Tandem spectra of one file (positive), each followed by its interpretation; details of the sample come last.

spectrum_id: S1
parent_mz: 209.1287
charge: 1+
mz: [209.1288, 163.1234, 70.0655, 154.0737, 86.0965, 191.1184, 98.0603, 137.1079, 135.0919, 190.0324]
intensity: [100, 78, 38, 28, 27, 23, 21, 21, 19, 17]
annotation: ["C11H17N2O2+ (precursor)", "C10H15N2+ (loss of CH2O2)", "C4H8N+", "C7H10N2O2+•", "C5H12N+", "C11H15N2O+ (loss of H2O)", "C5H8NO+", "C8H13N2+ (loss of C3H4O2)", "C8H11N2+ (loss of C3H6O2)", null]
ID: The ion is C11H17N2O2+. Confidence 0.96. It comes off at 290 s.

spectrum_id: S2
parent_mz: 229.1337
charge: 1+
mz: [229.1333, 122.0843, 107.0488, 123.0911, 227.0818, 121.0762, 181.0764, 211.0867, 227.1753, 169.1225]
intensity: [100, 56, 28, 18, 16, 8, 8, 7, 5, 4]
annotation: ["C14H17N2O+ (precursor)", "C7H10N2+•", "C7H7O+", "C7H11N2+", null, "C7H9N2+", "C12H9N2+ (loss of C2H8O)", null, null, null]
ID: Likely formula C14H16N2O ([M+H]+, ion C14H17N2O+). Confidence 0.97. It comes off at 375 s.

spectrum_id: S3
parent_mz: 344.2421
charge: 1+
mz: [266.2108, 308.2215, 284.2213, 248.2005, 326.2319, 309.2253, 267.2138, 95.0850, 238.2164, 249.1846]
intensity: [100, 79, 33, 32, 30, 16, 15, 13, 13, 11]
annotation: ["C16H28NO2+ (loss of C2H6O3)", "C18H30NO3+ (loss of 2 H2O)", "C16H30NO3+ (loss of C2H4O2)", "C16H26NO+ (loss of C2H8O4)", "C18H32NO4+ (loss of H2O)", null, null, "C7H11+", "C15H28NO+", "C16H25O2+ (loss of C2H9NO3)"]
ID: The ion is C18H34NO5+. Confidence 1.00. It comes off at 518 s.

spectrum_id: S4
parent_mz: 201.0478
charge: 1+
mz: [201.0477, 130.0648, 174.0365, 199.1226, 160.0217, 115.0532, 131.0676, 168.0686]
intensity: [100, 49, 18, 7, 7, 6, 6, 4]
annotation: ["C11H9N2S+ (precursor)", "C9H8N+ (loss of C2HNS)", "C10H8NS+ (loss of HCN)", null, "C9H6NS+ (loss of C2H3N)", "C9H7+ (loss of C2H2N2S)", null, null]
ID: Likely formula C11H8N2S ([M+H]+, ion C11H9N2S+). Confidence 0.98. It comes off at 449 s.
Structure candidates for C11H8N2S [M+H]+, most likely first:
5-(1H-indol-3-yl)-1,3-thiazole, c1ccc2c(-c3cncs3)c[nH]c2c1, p=0.12
5-(1H-indol-2-yl)-1,3-thiazole, c1ccc2[nH]c(-c3cncs3)cc2c1, p=0.04
something else, p=0.84

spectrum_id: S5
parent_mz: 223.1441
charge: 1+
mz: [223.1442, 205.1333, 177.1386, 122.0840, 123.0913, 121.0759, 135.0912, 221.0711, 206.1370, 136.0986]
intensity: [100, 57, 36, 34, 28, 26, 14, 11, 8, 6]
annotation: ["C12H19N2O2+ (precursor)", "C12H17N2O+ (loss of H2O)", "C11H17N2+ (loss of CH2O2)", "C7H10N2+•", "C7H11N2+", "C7H9N2+", "C8H11N2+ (loss of C4H8O2)", null, null, "C8H12N2+•"]
ID: Best ion formula, uncertain: C12H19N2O2+. Confidence 0.66. It comes off at 325 s.

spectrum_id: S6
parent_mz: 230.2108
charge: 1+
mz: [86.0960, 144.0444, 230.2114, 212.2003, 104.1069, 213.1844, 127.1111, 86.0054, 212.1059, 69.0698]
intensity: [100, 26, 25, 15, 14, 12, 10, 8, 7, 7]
annotation: ["C5H12N+", null, "C13H28NO2+ (precursor)", "C13H26NO+ (loss of H2O)", "C5H14NO+", "C13H25O2+ (loss of NH3)", "C8H15O+", null, null, "C5H9+"]
ID: Likely formula C13H27NO2 ([M+H]+, ion C13H28NO2+). Likely class: Fatty Acyls. Confidence 0.94. It comes off at 495 s.
Structure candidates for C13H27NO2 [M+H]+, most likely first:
N-(4-hydroxypentyl)octanamide, CCCCCCCC(=O)NCCCC(C)O, p=0.08
N-(2-hydroxy-3-methylbutyl)octanamide, CCCCCCCC(=O)NCC(O)C(C)C, p=0.04
something else, p=0.88

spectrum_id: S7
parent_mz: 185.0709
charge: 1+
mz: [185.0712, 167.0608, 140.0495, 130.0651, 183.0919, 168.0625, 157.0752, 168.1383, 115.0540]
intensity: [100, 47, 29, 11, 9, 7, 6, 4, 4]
annotation: ["C11H9N2O+ (precursor)", "C11H7N2+ (loss of H2O)", "C10H6N+ (loss of CH3NO)", "C9H8N+ (loss of C2HNO)", null, null, "C10H9N2+ (loss of CO)", null, "C9H7+ (loss of C2H2N2O)"]
ID: Likely formula C11H8N2O ([M+H]+, ion C11H9N2O+). Confidence 0.99. It comes off at 365 s.

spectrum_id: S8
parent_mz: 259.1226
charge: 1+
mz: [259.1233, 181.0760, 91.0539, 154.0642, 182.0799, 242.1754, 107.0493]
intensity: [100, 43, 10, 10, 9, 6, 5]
annotation: ["C18H15N2+ (precursor)", "C12H9N2+ (loss of C6H6)", "C7H7+", "C11H8N+", null, null, null]
ID: Likely formula C18H14N2 ([M+H]+, ion C18H15N2+). Confidence 0.99. It comes off at 397 s.
Structure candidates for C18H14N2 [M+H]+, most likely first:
1-benzyl-9H-pyrido[3,4-b]indole, c1ccc(Cc2nccc3c2[nH]c2ccccc23)cc1, p=0.16
Marinoquinoline C, c1ccc(Cc2nc3ccccc3c3cc[nH]c23)cc1, p=0.07
something else, p=0.77

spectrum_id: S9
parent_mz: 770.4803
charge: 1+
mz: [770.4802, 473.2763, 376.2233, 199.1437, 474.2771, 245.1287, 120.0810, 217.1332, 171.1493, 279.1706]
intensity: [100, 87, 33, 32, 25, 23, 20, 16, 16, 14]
annotation: ["C40H64N7O8+ (precursor)", "C25H37N4O5+", null, "C10H19N2O2+", null, "C14H17N2O2+", "C8H10N+", "C13H17N2O+", "C9H19N2O+", "C15H23N2O3+"]
ID: Likely formula C40H63N7O8 ([M+H]+, ion C40H64N7O8+). Likely class: Polypeptides. Confidence 0.94. It comes off at 430 s.
Structure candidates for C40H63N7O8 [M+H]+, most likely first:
CC(C)CC(NC(=O)C(Cc1ccccc1)NC(=O)C1CCCN1C(=O)C1CCCN1C(=O)C(NC(=O)C(NC(=O)C(N)C(C)C)C(C)C)C(C)C)C(=O)O (in silico), p=0.15
something else, p=0.85

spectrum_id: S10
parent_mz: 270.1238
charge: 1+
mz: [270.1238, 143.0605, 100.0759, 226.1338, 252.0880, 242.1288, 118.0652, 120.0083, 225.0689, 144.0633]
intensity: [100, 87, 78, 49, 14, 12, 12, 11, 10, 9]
annotation: ["C15H16N3O2+ (precursor)", "C9H7N2+", "C5H10NO+", "C14H16N3+ (loss of CO2)", "C15H12N2O2+•", "C14H16N3O+ (loss of CO)", "C8H8N+", null, null, null]
ID: The ion is C15H16N3O2+. Confidence 0.98. It comes off at 369 s.

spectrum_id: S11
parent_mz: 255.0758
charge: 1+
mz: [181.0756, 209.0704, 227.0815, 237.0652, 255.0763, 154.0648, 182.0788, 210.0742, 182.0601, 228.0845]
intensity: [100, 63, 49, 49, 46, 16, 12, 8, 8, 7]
annotation: ["C12H9N2+ (loss of C2H2O3)", "C13H9N2O+ (loss of CH2O2)", null, "C14H9N2O2+ (loss of H2O)", "C14H11N2O3+ (precursor)", "C11H8N+", null, null, "C12H8NO+ (loss of C2H3NO2)", null]
ID: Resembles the [M+H]+ spectrum of 3-(9H-pyrido(3,4-b)indol-1-yl)propanoic acid (O=C(O)CCc1nccc2c1[nH]c1ccccc12, m/z 241.0972); the precursor differs by +O -H2. So [M+H]+ of C14H10N2O3. Treat the relationship as a lead only. It comes off at 446 s.

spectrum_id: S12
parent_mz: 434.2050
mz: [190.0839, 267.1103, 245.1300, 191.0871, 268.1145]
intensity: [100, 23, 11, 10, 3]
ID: Unknown. It comes off at 252 s.

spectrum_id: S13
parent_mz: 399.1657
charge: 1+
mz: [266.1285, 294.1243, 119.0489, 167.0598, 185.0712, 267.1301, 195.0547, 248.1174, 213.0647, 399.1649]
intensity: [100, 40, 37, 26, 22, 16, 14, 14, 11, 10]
annotation: ["C16H16N3O+", "C17H16N3O2+", "C8H7O+", "C11H7N2+", "C11H9N2O+", null, "C12H7N2O+", "C16H14N3+", "C12H9N2O2+", "C20H23N4O5+ (precursor)"]
ID: Likely formula C20H22N4O5 ([M+H]+, ion C20H23N4O5+). Confidence 0.96. It comes off at 494 s.
Structure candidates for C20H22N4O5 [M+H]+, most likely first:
CC(C)C(NC(=O)c1cc2c(cn1)[nH]c1ccccc12)C(=O)NC(CO)C(=O)O (in silico), p=0.20
something else, p=0.80

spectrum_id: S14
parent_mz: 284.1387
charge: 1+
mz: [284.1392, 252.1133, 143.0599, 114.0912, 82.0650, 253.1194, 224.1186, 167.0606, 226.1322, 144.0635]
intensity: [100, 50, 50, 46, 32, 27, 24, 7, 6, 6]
annotation: ["C16H18N3O2+ (precursor)", "C15H14N3O+ (loss of CH4O)", "C9H7N2+", "C6H12NO+", "C5H8N+", "C15H15N3O+•", "C14H14N3+ (loss of C2H4O2)", "C11H7N2+", "C14H16N3+ (loss of C2H2O2)", null]
ID: Best ion formula, uncertain: C16H18N3O2+. Confidence 0.66. It comes off at 488 s.

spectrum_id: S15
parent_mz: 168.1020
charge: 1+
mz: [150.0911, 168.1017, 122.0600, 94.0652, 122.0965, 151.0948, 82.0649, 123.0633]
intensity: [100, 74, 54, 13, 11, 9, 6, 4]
annotation: ["C9H12NO+ (loss of H2O)", "C9H14NO2+ (precursor)", "C7H8NO+ (loss of C2H6O)", "C6H8N+ (loss of C3H6O2)", "C8H12N+ (loss of CH2O2)", null, "C5H8N+ (loss of C4H6O2)", null]
ID: Likely formula C9H13NO2 ([M+H]+, ion C9H14NO2+). Likely class: Pyridines and derivatives. Confidence 0.97. It comes off at 246 s.

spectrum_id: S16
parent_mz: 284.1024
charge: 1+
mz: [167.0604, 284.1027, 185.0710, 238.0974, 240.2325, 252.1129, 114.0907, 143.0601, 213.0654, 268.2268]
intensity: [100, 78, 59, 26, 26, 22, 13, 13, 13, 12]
annotation: ["C11H7N2+", "C15H14N3O3+ (precursor)", "C11H9N2O+ (loss of C4H5NO2)", "C14H12N3O+ (loss of CH2O2)", null, null, null, "C9H7N2+", "C12H9N2O2+ (loss of C3H5NO)", null]
ID: Likely formula C15H13N3O3 ([M+H]+, ion C15H14N3O3+). Confidence 0.94. It comes off at 482 s.
Structure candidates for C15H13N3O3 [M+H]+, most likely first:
2-(9H-pyrido[3,4-b]indole-3-carbonylamino)propanoic acid, CC(NC(=O)c1cc2c(cn1)[nH]c1ccccc12)C(=O)O, p=0.51
CC(NC(=O)c1nccc2c1[nH]c1ccccc12)C(=O)O (in silico), p=0.08
something else, p=0.41

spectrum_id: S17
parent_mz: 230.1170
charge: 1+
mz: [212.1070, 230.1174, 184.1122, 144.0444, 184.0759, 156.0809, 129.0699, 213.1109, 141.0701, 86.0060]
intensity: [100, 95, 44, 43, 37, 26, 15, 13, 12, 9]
annotation: ["C14H14NO+ (loss of H2O)", "C14H16NO2+ (precursor)", "C13H14N+ (loss of CH2O2)", null, "C12H10NO+ (loss of C2H6O)", "C11H10N+ (loss of C3H6O2)", "C10H9+", null, "C11H9+ (loss of C3H7NO2)", null]
ID: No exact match. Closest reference: 2-hydroxy-1-phenyl-5,6,7,8-tetrahydropyrrolizin-3-one, O=C1C(=O)N2CCCC2C1c1ccccc1 ([M+H]+ 216.1019), shifted by +14.0157 (+CH2). That gives C14H15NO2 ([M+H]+). The link is tentative. It comes off at 477 s.

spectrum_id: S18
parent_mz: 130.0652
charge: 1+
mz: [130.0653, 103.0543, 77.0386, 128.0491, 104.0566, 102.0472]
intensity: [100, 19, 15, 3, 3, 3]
annotation: ["C9H8N+ (precursor)", "C8H7+ (loss of HCN)", "C6H5+ (loss of C3H3N)", null, null, "C8H6+•"]
ID: The ion is C9H8N+. Confidence 1.00. It comes off at 309 s.

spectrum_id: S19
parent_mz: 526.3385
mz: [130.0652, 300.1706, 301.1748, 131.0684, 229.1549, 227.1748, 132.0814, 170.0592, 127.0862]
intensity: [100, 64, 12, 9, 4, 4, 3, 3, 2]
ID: Unknown. It comes off at 349 s.

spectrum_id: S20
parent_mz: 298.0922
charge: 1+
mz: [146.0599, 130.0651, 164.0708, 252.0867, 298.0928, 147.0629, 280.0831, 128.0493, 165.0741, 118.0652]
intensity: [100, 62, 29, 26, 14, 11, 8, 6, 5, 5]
annotation: ["C9H8NO+", "C9H8N+", "C9H10NO2+", "C12H14NO5+ (loss of CH2O2)", "C13H16NO7+ (precursor)", null, "C13H14NO6+ (loss of H2O)", "C9H6N+", null, "C8H8N+"]
ID: Likely formula C13H15NO7 ([M+H]+, ion C13H16NO7+). Confidence 0.92. It comes off at 334 s.
Structure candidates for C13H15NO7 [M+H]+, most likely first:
O=C(O)CC(NC(Cc1ccc(O)cc1)C(=O)O)C(=O)O, p=0.15
O=C(O)CC(O)C(=O)NC(Cc1ccc(O)cc1)C(=O)O, p=0.04
something else, p=0.81

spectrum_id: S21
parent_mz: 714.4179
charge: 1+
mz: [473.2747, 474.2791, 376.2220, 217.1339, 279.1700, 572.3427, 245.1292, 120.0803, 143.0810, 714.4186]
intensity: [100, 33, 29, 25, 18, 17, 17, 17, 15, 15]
annotation: ["C25H37N4O5+", null, null, "C13H17N2O+", "C15H23N2O3+", null, "C14H17N2O2+", "C8H10N+", "C6H11N2O2+", "C36H56N7O8+ (precursor)"]
ID: Likely formula C36H55N7O8 ([M+H]+, ion C36H56N7O8+). Likely class: Polypeptides. Confidence 0.97. It comes off at 461 s.

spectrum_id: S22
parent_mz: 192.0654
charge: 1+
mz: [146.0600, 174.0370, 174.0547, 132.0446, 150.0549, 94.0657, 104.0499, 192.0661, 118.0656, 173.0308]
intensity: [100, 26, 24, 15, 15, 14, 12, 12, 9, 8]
annotation: ["C9H8NO+ (loss of CH2O2)", null, "C10H8NO2+ (loss of H2O)", "C8H6NO+ (loss of C2H4O2)", null, null, "C7H6N+ (loss of C3H4O3)", "C10H10NO3+ (precursor)", "C8H8N+ (loss of C2H2O3)", null]
ID: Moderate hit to (2-oxo-2,3-dihydro-1H-indol-3-yl)acetic acid, O=C(O)CC1C(=O)Nc2ccccc21; C10H9NO3 as [M+H]+. The formula is firmer than the structure. Belongs to Organoheterocyclic compounds > Indoles and derivatives. It comes off at 314 s.

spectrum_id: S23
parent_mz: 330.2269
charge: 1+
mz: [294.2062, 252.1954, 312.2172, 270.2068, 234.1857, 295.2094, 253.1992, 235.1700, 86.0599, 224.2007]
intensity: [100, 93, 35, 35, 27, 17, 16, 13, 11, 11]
annotation: ["C17H28NO3+ (loss of 2 H2O)", "C15H26NO2+ (loss of C2H6O3)", "C17H30NO4+ (loss of H2O)", "C15H28NO3+ (loss of C2H4O2)", "C15H24NO+ (loss of C2H8O4)", null, null, "C15H23O2+ (loss of C2H9NO3)", "C4H8NO+", "C14H26NO+"]
ID: C17H32NO5+ fits the precursor and fragments; [M+H]+ of C17H31NO5. Structure not assigned. It comes off at 477 s.

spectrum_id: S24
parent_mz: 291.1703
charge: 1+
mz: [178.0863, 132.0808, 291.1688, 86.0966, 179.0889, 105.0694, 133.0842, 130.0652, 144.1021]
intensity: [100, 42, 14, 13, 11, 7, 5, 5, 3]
annotation: ["C10H12NO2+", "C9H10N+", "C16H23N2O3+ (precursor)", "C5H12N+", null, "C8H9+", null, "C9H8N+", null]
ID: Likely formula C16H22N2O3 ([M+H]+, ion C16H23N2O3+). Likely class: Carboxylic acids and derivatives. Confidence 0.99. It comes off at 323 s.
Structure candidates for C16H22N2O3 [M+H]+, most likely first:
CCC(C)C(N)C(=O)N1Cc2ccccc2CC1C(=O)O, p=0.14
CC(C)CC(N)C(=O)N1Cc2ccccc2CC1C(=O)O, p=0.12
something else, p=0.74

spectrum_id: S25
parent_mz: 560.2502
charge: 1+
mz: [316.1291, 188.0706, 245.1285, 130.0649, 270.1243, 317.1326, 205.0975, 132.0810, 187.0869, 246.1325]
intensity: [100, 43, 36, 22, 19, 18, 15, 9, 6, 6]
annotation: ["C16H18N3O4+", "C11H10NO2+", "C14H17N2O2+", "C9H8N+", "C15H16N3O2+", null, "C11H13N2O2+", "C9H10N+", "C11H11N2O+", null]
ID: Likely formula C30H33N5O6 ([M+H]+, ion C30H34N5O6+). Likely class: Carboxylic acids and derivatives. Confidence 0.95. It comes off at 276 s.

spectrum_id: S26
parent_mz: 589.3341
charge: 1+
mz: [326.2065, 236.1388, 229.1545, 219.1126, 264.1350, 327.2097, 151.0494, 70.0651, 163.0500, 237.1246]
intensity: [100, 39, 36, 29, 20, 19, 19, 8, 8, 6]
annotation: ["C16H28N3O4+", "C12H18N3O2+", "C11H21N2O3+", "C12H15N2O2+", "C13H18N3O3+", null, "C7H7N2O2+", "C4H8N+", "C8H7N2O2+", "C12H17N2O3+"]
ID: Likely formula C29H44N6O7 ([M+H]+, ion C29H45N6O7+). Confidence 0.92. It comes off at 438 s.

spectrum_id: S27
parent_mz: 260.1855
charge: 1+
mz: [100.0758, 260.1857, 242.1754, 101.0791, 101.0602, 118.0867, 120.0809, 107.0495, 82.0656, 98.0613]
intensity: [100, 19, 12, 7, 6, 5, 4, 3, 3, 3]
annotation: ["C5H10NO+", "C13H26NO4+ (precursor)", "C13H24NO3+ (loss of H2O)", null, "C5H9O2+", "C5H12NO2+", null, null, null, null]
ID: The ion is C13H26NO4+. Confidence 1.00. It comes off at 344 s.

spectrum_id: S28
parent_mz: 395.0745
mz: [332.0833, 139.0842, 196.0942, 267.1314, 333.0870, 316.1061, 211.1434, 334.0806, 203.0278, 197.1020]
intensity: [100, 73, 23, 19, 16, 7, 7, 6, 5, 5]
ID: No confident match or formula. It comes off at 235 s.

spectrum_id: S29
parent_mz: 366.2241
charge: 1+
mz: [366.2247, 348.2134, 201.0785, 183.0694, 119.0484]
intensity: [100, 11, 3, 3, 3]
annotation: ["C18H33NNaO5+ (precursor)", "C18H31NNaO4+ (loss of H2O)", null, null, "C8H7O+"]
ID: The ion is C18H33NNaO5+. Another ion of the same compound would help confirm this. Confidence 0.98. It comes off at 516 s.

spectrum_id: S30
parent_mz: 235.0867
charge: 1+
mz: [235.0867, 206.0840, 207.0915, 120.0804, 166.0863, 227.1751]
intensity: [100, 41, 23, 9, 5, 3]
annotation: ["C15H11N2O+ (precursor)", "C14H10N2+•", "C14H11N2+ (loss of CO)", null, null, null]
ID: Likely formula C15H10N2O ([M+H]+, ion C15H11N2O+). Confidence 0.97. It comes off at 347 s.

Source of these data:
Organism: Burkholderia
Instrument: impact
Preparation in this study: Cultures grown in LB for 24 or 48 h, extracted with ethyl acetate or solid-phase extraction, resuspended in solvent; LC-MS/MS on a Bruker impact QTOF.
This injection: time: 48 h; extract: ethyl acetate; medium: LB; strain: Burkholderia cenocepacia K56-2
Data set: Burkholderia trimethoprim LB
Accession: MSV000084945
